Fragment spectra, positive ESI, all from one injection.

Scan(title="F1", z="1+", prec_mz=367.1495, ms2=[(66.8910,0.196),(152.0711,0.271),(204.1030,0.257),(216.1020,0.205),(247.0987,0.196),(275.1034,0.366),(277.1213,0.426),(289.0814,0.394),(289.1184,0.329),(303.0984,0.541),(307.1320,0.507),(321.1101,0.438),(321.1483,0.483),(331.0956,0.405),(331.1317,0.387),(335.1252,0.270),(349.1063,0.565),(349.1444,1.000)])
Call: Unassigned. Retention 94 s.

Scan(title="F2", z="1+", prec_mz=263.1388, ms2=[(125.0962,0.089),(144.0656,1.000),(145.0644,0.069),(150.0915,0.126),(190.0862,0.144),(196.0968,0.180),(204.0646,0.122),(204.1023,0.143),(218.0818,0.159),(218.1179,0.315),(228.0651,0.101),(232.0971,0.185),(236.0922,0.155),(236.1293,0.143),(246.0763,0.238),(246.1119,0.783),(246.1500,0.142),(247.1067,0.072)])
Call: Tentative composition C14H19N2O3+. Retention 81 s.
Fragment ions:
  125.0962 C8H13O+ (loss of C6H6N2O2)
  144.0656 C6H10NO3+ (loss of C8H9N)
  145.0644 C10H9O+ (loss of C4H10N2O2)
  150.0915 C9H12NO+ (loss of C5H7NO2)
  190.0862 C11H12NO2+ (loss of C3H7NO)
  196.0968 C10H14NO3+ (loss of C4H5N)
  204.0646 C11H10NO3+ (loss of C3H9N)
  204.1023 C12H14NO2+ (loss of C2H5NO)
  218.0818 C12H12NO3+ (loss of C2H7N)
  218.1179 C13H16NO2+ (loss of CH3NO)
  232.0971 C13H14NO3+ (loss of CH5N)
  246.1119 C14H16NO3+ (loss of NH3)
  247.1067 C13H15N2O3+ (loss of CH4)

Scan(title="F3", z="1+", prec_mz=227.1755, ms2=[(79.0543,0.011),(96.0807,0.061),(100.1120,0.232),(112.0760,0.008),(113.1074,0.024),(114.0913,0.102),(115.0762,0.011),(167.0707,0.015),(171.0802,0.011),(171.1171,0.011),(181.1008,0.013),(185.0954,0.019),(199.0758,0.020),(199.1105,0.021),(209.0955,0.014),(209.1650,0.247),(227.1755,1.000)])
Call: Ion C12H23N2O2+, likely [M+H]+ of C12H22N2O2; structure open. Retention 86 s.
Fragment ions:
  79.0543 C6H7+ (loss of C6H16N2O2)
  96.0807 C6H10N+ (loss of C6H13NO2)
  100.1120 C6H14N+ (loss of C6H9NO2)
  113.1074 C6H13N2+ (loss of C6H10O2)
  114.0913 C6H12NO+ (loss of C6H11NO)
  115.0762 C6H11O2+ (loss of C6H12N2)
  209.1650 C12H21N2O+ (loss of H2O)
  227.1755 precursor
Possible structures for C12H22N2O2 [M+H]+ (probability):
  1,8-diazacyclotetradeca-7,14-diene-7,14-diol, OC1=NCCCCCC(O)=NCCCCC1 (42%)
  1,8-diazacyclotetradecane-2,7-dione, O=C1CCCCC(=O)NCCCCCCN1 (11%)
  6-(3,4,5,6-tetrahydro-2H-azepin-7-ylamino)hexanoic acid, O=C(O)CCCCCNC1=NCCCCC1 (6%)
  not listed (41%)

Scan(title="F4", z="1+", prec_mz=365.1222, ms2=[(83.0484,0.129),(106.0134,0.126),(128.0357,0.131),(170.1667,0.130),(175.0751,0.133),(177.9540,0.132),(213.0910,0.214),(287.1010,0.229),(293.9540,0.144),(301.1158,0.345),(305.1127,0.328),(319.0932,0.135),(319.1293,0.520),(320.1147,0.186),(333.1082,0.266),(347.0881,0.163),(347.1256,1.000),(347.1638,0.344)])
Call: Not annotated. Retention 83 s.

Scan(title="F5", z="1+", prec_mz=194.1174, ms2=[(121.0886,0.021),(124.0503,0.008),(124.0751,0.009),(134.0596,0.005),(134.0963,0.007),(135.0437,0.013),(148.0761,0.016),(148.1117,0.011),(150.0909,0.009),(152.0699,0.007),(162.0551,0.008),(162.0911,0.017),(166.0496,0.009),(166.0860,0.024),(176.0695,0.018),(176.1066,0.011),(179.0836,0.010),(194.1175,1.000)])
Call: Ion formula C11H16NO2+; adduct and structure open. Retention 70 s.
Fragment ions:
  121.0886 C8H11N+•
  124.0751 C7H10NO+ (loss of C4H6O)
  134.0596 C8H8NO+ (loss of C3H8O)
  134.0963 C9H12N+ (loss of C2H4O2)
  135.0437 C8H7O2+ (loss of C3H9N)
  148.0761 C9H10NO+ (loss of C2H6O)
  148.1117 C10H14N+ (loss of CH2O2)
  150.0909 C9H12NO+ (loss of C2H4O)
  152.0699 C8H10NO2+ (loss of C3H6)
  162.0911 C10H12NO+ (loss of CH4O)
  166.0860 C9H12NO2+ (loss of C2H4)
  176.1066 C11H14NO+ (loss of H2O)
  194.1175 precursor

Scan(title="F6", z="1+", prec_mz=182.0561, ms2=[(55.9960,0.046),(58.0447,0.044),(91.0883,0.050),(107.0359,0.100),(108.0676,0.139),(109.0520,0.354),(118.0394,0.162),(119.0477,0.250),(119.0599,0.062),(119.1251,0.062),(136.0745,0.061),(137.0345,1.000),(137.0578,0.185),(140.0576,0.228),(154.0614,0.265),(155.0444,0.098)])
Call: Ion C7H8N3O3+, likely [M+H]+ of C7H7N3O3; structure open. Likely class: Benzene and substituted derivatives. Retention 31 s.
Fragment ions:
  107.0359 C6H5NO+•
  108.0676 C6H8N2+•
  109.0520 C6H7NO+•
  118.0394 C6H4N3+ (loss of CH2O2 + H2O)
  119.0477 C6H5N3+•
  137.0345 C6H5N2O2+ (loss of CH3NO)
  137.0578 C6H7N3O+•
  140.0576 C6H8N2O2+•
  154.0614 C6H8N3O2+ (loss of CO)
  155.0444 C6H7N2O3+ (loss of HCN)
Possible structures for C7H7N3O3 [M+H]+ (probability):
  N-(4-nitroanilino)formamide, O=CNNc1ccc([N+](=O)[O-])cc1 (5%)
  N-(2-nitroanilino)formamide, O=CNNc1ccccc1[N+](=O)[O-] (5%)
  not listed (90%)

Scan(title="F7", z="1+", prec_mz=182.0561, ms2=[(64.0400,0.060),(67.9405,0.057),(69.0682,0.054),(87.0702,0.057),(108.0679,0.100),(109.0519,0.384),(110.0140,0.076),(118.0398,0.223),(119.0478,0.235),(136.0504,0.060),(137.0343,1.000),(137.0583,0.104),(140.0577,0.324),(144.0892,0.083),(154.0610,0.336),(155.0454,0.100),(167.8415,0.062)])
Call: Ion C7H8N3O3+, likely [M+H]+ of C7H7N3O3; structure open. Likely class: Benzene and substituted derivatives. Retention 33 s.
Fragment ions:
  109.0519 C6H7NO+•
  118.0398 C6H4N3+ (loss of CH2O2 + H2O)
  119.0478 C6H5N3+•
  136.0504 C6H6N3O+ (loss of CH2O2)
  137.0343 C6H5N2O2+ (loss of CH3NO)
  137.0583 C6H7N3O+•
  140.0577 C6H8N2O2+•
  154.0610 C6H8N3O2+ (loss of CO)
  155.0454 C6H7N2O3+ (loss of HCN)
Possible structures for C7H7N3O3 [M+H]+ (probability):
  N-(4-nitroanilino)formamide, O=CNNc1ccc([N+](=O)[O-])cc1 (5%)
  N-(2-nitroanilino)formamide, O=CNNc1ccccc1[N+](=O)[O-] (5%)
  not listed (90%)

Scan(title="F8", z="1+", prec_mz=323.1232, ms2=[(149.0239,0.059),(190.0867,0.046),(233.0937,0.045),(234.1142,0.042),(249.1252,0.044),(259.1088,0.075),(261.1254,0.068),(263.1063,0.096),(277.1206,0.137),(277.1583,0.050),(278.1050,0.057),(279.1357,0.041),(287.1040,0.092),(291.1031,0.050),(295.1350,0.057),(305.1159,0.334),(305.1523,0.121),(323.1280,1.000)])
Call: Unassigned. Retention 76 s.

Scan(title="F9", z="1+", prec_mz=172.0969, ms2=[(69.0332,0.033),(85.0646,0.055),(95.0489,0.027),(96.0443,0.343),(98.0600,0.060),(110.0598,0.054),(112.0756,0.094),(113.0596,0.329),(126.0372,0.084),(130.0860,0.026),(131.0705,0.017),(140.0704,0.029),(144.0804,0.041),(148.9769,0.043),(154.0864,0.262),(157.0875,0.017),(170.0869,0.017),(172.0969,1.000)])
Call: Ion formula C8H14NO3+; adduct and structure open. Retention 82 s.
Fragment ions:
  69.0332 C4H5O+ (loss of C4H9NO2)
  85.0646 C5H9O+ (loss of C3H5NO2)
  95.0489 C6H7O+ (loss of C2H7NO2)
  96.0443 C5H6NO+ (loss of C3H8O2)
  98.0600 C5H8NO+ (loss of C3H6O2)
  110.0598 C6H8NO+ (loss of C2H6O2)
  112.0756 C6H10NO+ (loss of C2H4O2)
  113.0596 C6H9O2+ (loss of C2H5NO)
  130.0860 C6H12NO2+ (loss of C2H2O)
  131.0705 C6H11O3+ (loss of C2H3N)
  140.0704 C7H10NO2+ (loss of CH4O)
  154.0864 C8H12NO2+ (loss of H2O)
  172.0969 precursor

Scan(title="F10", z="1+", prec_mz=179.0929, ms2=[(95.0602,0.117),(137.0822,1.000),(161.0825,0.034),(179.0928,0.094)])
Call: Ion formula C8H11N4O+; adduct and structure open. Retention 26 s.
Fragment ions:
  95.0602 C5H7N2+ (loss of C3H4N2O)
  137.0822 C6H9N4+ (loss of C2H2O)
  179.0928 precursor

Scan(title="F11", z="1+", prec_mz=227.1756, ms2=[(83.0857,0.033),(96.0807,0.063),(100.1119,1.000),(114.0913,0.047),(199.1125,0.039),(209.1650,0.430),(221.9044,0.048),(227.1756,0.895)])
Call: Ion formula C12H23N2O2+; adduct and structure open. Retention 36 s.
Fragment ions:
  96.0807 C6H10N+ (loss of C6H13NO2)
  100.1119 C6H14N+ (loss of C6H9NO2)
  114.0913 C6H12NO+ (loss of C6H11NO)
  209.1650 C12H21N2O+ (loss of H2O)
  227.1756 precursor

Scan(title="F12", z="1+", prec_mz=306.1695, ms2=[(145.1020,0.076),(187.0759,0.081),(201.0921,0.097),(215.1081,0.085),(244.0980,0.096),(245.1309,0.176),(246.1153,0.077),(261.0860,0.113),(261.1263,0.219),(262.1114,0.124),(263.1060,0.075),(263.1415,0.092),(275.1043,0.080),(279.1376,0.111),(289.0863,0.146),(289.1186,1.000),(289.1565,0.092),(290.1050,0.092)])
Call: Unassigned. Retention 89 s.

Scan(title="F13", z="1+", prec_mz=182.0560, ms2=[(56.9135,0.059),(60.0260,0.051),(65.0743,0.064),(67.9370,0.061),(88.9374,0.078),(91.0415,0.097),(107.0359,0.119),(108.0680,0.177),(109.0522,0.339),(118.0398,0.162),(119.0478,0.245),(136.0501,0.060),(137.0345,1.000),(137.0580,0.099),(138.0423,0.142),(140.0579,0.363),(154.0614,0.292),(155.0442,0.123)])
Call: Ion C7H8N3O3+, likely [M+H]+ of C7H7N3O3; structure open. Likely class: Benzene and substituted derivatives. Retention 13 s.
Fragment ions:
  107.0359 C6H5NO+•
  108.0680 C6H8N2+•
  109.0522 C6H7NO+•
  118.0398 C6H4N3+ (loss of CH2O2 + H2O)
  119.0478 C6H5N3+•
  136.0501 C6H6N3O+ (loss of CH2O2)
  137.0345 C6H5N2O2+ (loss of CH3NO)
  138.0423 C6H6N2O2+•
  140.0579 C6H8N2O2+•
  154.0614 C6H8N3O2+ (loss of CO)
  155.0442 C6H7N2O3+ (loss of HCN)
Possible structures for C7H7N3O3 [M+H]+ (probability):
  N-(4-nitroanilino)formamide, O=CNNc1ccc([N+](=O)[O-])cc1 (5%)
  N-(2-nitroanilino)formamide, O=CNNc1ccccc1[N+](=O)[O-] (5%)
  not listed (90%)

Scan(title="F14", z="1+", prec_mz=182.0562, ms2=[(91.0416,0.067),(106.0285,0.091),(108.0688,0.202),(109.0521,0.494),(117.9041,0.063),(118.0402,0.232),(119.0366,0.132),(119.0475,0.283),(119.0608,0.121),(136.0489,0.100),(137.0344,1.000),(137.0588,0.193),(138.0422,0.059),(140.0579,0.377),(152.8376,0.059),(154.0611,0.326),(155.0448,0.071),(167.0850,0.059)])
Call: Ion C7H8N3O3+, likely [M+H]+ of C7H7N3O3; structure open. Likely class: Benzene and substituted derivatives. Retention 11 s.
Fragment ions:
  106.0285 C6H4NO+ (loss of CH4N2O2)
  108.0688 C6H8N2+•
  109.0521 C6H7NO+•
  118.0402 C6H4N3+ (loss of CH2O2 + H2O)
  119.0475 C6H5N3+•
  137.0344 C6H5N2O2+ (loss of CH3NO)
  137.0588 C6H7N3O+•
  140.0579 C6H8N2O2+•
  154.0611 C6H8N3O2+ (loss of CO)
  155.0448 C6H7N2O3+ (loss of HCN)
Possible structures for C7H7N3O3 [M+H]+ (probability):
  N-(4-nitroanilino)formamide, O=CNNc1ccc([N+](=O)[O-])cc1 (5%)
  N-(2-nitroanilino)formamide, O=CNNc1ccccc1[N+](=O)[O-] (5%)
  not listed (90%)

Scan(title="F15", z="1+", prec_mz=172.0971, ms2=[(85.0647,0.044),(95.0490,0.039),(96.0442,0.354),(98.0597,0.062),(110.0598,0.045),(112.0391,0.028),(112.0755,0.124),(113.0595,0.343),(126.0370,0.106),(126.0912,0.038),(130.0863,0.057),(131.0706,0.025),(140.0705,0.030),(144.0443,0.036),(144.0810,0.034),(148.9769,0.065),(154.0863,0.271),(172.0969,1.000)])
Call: Ion formula C8H14NO3+; adduct and structure open. Retention 97 s.
Fragment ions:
  85.0647 C5H9O+ (loss of C3H5NO2)
  95.0490 C6H7O+ (loss of C2H7NO2)
  96.0442 C5H6NO+ (loss of C3H8O2)
  98.0597 C5H8NO+ (loss of C3H6O2)
  110.0598 C6H8NO+ (loss of C2H6O2)
  112.0391 C5H6NO2+ (loss of C3H8O)
  112.0755 C6H10NO+ (loss of C2H4O2)
  113.0595 C6H9O2+ (loss of C2H5NO)
  126.0912 C7H12NO+ (loss of CH2O2)
  130.0863 C6H12NO2+ (loss of C2H2O)
  131.0706 C6H11O3+ (loss of C2H3N)
  140.0705 C7H10NO2+ (loss of CH4O)
  154.0863 C8H12NO2+ (loss of H2O)
  172.0969 precursor

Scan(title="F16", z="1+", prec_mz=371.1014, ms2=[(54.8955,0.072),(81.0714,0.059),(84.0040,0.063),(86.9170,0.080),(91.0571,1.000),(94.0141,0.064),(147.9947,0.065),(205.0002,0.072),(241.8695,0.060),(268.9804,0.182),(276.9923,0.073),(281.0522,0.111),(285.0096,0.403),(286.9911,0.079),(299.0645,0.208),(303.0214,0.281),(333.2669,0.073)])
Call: No confident match or formula. Retention 14 s.

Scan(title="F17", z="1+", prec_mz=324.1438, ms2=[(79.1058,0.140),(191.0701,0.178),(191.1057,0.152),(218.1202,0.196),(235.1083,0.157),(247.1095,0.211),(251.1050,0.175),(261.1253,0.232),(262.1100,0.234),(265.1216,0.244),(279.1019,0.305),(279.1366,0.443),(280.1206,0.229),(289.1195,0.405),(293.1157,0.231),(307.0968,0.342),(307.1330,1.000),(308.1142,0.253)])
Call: No confident match or formula. Retention 84 s.

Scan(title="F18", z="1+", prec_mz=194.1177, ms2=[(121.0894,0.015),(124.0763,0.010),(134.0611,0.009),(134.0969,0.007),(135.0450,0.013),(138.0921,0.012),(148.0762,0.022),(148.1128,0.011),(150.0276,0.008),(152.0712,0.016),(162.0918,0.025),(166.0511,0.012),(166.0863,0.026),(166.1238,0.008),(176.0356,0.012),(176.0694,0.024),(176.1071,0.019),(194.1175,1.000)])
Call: Ion formula C11H16NO2+; adduct and structure open. Retention 69 s.
Fragment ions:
  121.0894 C8H11N+•
  124.0763 C7H10NO+ (loss of C4H6O)
  134.0969 C9H12N+ (loss of C2H4O2)
  135.0450 C8H7O2+ (loss of C3H9N)
  138.0921 C8H12NO+ (loss of C3H4O)
  148.0762 C9H10NO+ (loss of C2H6O)
  148.1128 C10H14N+ (loss of CH2O2)
  152.0712 C8H10NO2+ (loss of C3H6)
  162.0918 C10H12NO+ (loss of CH4O)
  166.0863 C9H12NO2+ (loss of C2H4)
  176.1071 C11H14NO+ (loss of H2O)
  194.1175 precursor

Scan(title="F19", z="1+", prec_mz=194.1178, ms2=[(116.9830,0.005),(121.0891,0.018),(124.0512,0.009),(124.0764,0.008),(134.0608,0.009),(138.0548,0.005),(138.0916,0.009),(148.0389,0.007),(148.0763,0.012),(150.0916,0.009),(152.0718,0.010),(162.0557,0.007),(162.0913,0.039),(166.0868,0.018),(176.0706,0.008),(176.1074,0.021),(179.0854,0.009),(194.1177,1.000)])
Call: Ion formula C11H16NO2+; adduct and structure open. Retention 58 s.
Fragment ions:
  121.0891 C8H11N+•
  124.0512 C7H8O2+•
  124.0764 C7H10NO+ (loss of C4H6O)
  134.0608 C8H8NO+ (loss of C3H8O)
  138.0548 C7H8NO2+ (loss of C4H8)
  138.0916 C8H12NO+ (loss of C3H4O)
  148.0763 C9H10NO+ (loss of C2H6O)
  150.0916 C9H12NO+ (loss of C2H4O)
  162.0913 C10H12NO+ (loss of CH4O)
  166.0868 C9H12NO2+ (loss of C2H4)
  176.1074 C11H14NO+ (loss of H2O)
  194.1177 precursor

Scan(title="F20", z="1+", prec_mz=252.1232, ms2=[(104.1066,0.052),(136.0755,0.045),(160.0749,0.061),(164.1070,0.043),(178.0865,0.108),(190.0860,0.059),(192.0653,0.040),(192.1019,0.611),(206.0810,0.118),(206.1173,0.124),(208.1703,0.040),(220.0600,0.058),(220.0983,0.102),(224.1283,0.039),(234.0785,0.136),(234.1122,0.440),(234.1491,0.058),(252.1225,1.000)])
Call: Ion C13H18NO4+, likely [M+H]+ of C13H17NO4; structure open. Retention 93 s.
Fragment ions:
  104.1066 C5H14NO+ (loss of C8H4O3)
  136.0755 C8H10NO+ (loss of C5H8O3)
  160.0749 C10H10NO+ (loss of C3H8O3)
  164.1070 C10H14NO+ (loss of C3H4O3)
  178.0865 C10H12NO2+ (loss of C3H6O2)
  190.0860 C11H12NO2+ (loss of C2H6O2)
  192.0653 C10H10NO3+ (loss of C3H8O)
  192.1019 C11H14NO2+ (loss of C2H4O2)
  206.0810 C11H12NO3+ (loss of C2H6O)
  206.1173 C12H16NO2+ (loss of CH2O2)
  224.1283 C12H18NO3+ (loss of CO)
  234.1122 C13H16NO3+ (loss of H2O)
  252.1225 precursor

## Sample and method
Source given for the study: environmental samples
Instrument: Q Exactive
Preparation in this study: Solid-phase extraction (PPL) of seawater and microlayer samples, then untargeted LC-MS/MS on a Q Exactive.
Run details: material: total organic matter; setting: seaspray mesocosm; extract: solid-phase extraction (PPL)
Title: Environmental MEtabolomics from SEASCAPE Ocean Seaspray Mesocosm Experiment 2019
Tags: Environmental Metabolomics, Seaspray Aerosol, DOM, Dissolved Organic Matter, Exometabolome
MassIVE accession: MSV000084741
